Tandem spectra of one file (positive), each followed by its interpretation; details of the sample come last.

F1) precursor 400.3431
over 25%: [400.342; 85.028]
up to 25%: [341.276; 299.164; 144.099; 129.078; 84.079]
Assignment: Ion formula C23H46NO4+; adduct and structure open. Class: Fatty Acyls. RT = 3.3 min.
Peaks: 84.079 = C5H10N+ | 85.028 = C4H5O2+ | 400.342 = C23H46NO4+ precursor

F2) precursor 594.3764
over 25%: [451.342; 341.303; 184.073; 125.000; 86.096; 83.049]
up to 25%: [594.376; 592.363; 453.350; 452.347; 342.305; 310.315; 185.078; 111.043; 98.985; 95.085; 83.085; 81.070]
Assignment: Ion formula C29H57NO9P+; adduct and structure open. Class: Glycerophospholipids. RT = 3.5 min.
Peaks: 81.070 = C6H9+ | 83.049 = C5H7O+ | 83.085 = C6H11+ | 86.096 = C5H12N+ | 95.085 = C7H11+ | 98.985 = H4O4P+ | 111.043 = C6H7O2+ | 341.303 = C21H41O3+ | 451.342 = C27H47O5+ | 453.350 = C27H50O3P+ | 594.376 = C29H57NO9P+ precursor

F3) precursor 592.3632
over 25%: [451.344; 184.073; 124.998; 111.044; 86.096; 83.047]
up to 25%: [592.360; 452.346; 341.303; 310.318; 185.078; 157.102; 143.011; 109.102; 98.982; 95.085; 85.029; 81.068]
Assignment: Ion formula C29H55NO9P+; adduct and structure open. Class: Glycerophospholipids. RT = 3.5 min.
Peaks: 81.068 = C6H9+ | 83.047 = C5H7O+ | 85.029 = C4H5O2+ | 86.096 = C5H12N+ | 95.085 = C7H11+ | 98.982 = H4O4P+ | 109.102 = C8H13+ | 111.044 = C6H7O2+ | 341.303 = C21H41O3+ | 592.360 = C29H55NO9P+ precursor

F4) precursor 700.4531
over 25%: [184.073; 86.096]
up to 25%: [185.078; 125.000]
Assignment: Ion formula C35H68NNaO9P+; adduct and structure open. Class: Glycerophospholipids. This ion alone may not settle the call. RT = 3.6 min.
Peaks: 86.096 = C5H12N+

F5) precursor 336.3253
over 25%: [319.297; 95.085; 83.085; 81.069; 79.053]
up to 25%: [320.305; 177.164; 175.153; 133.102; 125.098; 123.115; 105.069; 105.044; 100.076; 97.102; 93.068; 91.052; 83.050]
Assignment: Ion formula probably C22H42NO+. RT = 4.4 min.
Peaks: 79.053 = C6H7+ | 81.069 = C6H9+ | 83.050 = C5H7O+ | 83.085 = C6H11+ | 91.052 = C7H7+ | 93.068 = C7H9+ | 95.085 = C7H11+ | 97.102 = C7H13+ | 100.076 = C5H10NO+ | 105.069 = C8H9+ | 123.115 = C9H15+ | 177.164 = C13H21+ | 319.297 = C22H39O+ loss of NH3

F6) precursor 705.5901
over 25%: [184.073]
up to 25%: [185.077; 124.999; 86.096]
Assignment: Fragments are those of a sphingomyelin. Mass fits SM 34:0;O2, C39H81N2O6P, as [M+H]+. RT = 5.4 min.
Peaks: 86.096 = C5H12N+

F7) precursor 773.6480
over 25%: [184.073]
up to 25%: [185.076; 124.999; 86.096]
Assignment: C44H90N2O6P+; most likely C44H89N2O6P as [M+H]+. No structure assigned. Class: Sphingolipids. RT = 5.4 min.
Peaks: 86.096 = C5H12N+

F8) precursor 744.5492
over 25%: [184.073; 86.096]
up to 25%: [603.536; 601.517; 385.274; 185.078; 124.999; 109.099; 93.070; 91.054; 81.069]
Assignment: C41H79NO8P+; most likely C41H78NO8P as [M+H]+. No structure assigned. Class: Glycerophospholipids. RT = 5.5 min.
Peaks: 81.069 = C6H9+ | 86.096 = C5H12N+ | 91.054 = C7H7+ | 93.070 = C7H9+ | 601.517 = C39H69O4+ | 603.536 = C39H71O4+

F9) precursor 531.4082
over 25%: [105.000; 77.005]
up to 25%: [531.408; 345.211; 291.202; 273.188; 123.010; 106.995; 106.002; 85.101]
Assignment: C30H59O5S+; most likely C30H58O5S as [M+H]+. No structure assigned. Class: Carboxylic acids and derivatives. RT = 5.6 min.
Chance of each structure for C30H58O5S [M+H]+: Didodecyl 3,3'-sulphinylbispropionate, CCCCCCCCCCCCOC(=O)CC[S+]([O-])CCC(=O)OCCCCCCCCCCCC: 0.44 | CCCCCCCCCCCCOC(=O)CCSCCC(=O)OCCCCCCC(O)CCCCC: 0.04 | CCCCCCCCCCCCOC(=O)CCSCC(O)C(=O)OCCCCCCCCCCCC: 0.03 | CCCCCCCCCCCCOC(=O)CCSCCC(=O)OCCCCCCCCCCCCO (in silico): 0.03 | other: 0.46
Peaks: 77.005 = C2H5OS+ | 85.101 = C6H13+ | 105.000 = C3H5O2S+ | 273.188 = C15H29O2S+ | 345.211 = C18H33O4S+ | 531.408 = C30H59O5S+ precursor

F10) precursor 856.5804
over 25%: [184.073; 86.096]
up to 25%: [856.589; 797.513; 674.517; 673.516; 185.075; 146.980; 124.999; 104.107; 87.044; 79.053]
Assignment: Ion formula C48H84NNaO8P+; adduct and structure open. Class: Glycerophospholipids. This ion alone may not settle the call. RT = 6.0 min.
Peaks: 79.053 = C6H7+ | 86.096 = C5H12N+ | 146.980 = C2H5NaO4P+

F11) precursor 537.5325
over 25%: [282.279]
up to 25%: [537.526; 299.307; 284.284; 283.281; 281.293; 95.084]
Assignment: C34H69N2O2+; most likely C34H68N2O2 as [M+H]+. No structure assigned. RT = 6.3 min.
Chance of each structure for C34H68N2O2 [M+H]+: N-[2-(hexadecanoylamino)ethyl]hexadecanamide, CCCCCCCCCCCCCCCC(=O)NCCNC(=O)CCCCCCCCCCCCCCC: 0.50 | other: 0.50
Peaks: 281.293 = C18H37N2+ | 282.279 = C18H36NO+ | 537.526 = C34H69N2O2+ precursor

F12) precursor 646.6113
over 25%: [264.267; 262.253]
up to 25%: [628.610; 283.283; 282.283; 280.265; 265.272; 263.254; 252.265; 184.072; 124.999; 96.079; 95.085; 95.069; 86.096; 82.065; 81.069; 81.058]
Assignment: C42H80NO3+; most likely C42H79NO3 as [M+H]+. No structure assigned. RT = 6.9 min.
Peaks: 81.069 = C6H9+ | 82.065 = C5H8N+ | 86.096 = C5H12N+ | 95.085 = C7H11+ | 96.079 = C6H10N+ | 252.265 = C17H34N+ | 262.253 = C18H32N+ | 264.267 = C18H34N+

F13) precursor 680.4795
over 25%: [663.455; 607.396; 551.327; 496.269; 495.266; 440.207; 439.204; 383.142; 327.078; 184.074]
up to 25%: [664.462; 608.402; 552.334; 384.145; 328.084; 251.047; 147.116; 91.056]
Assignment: Ion formula C42H67NO4P+; adduct and structure open. Class: Organic phosphoric acids and derivatives. RT = 7.1 min.
Peaks: 147.116 = C11H15+ | 383.142 = C22H24O4P+ | 439.204 = C26H32O4P+ | 495.266 = C30H40O4P+ | 551.327 = C34H48O4P+ | 663.455 = C42H64O4P+ loss of NH3

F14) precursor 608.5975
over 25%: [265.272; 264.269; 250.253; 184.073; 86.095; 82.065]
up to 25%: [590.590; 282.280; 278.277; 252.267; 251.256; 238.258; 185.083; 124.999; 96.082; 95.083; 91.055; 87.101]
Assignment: Level 3: Cer 39:1;O2 | C39H77NO3 | [M+H]+. Only the total of carbons and double bonds is known. RT = 7.2 min.
Peaks: 82.065 = C5H8N+ | 91.055 = C7H7+ | 250.253 = C17H32N+ | 252.267 = C17H34N+ | 264.269 = C18H34N+ | 282.280 = C18H36NO+

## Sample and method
Source: Mus musculus
Mass spectrometer: maXis
Health: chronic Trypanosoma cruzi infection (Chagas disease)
Material: heart tissue
Dataset: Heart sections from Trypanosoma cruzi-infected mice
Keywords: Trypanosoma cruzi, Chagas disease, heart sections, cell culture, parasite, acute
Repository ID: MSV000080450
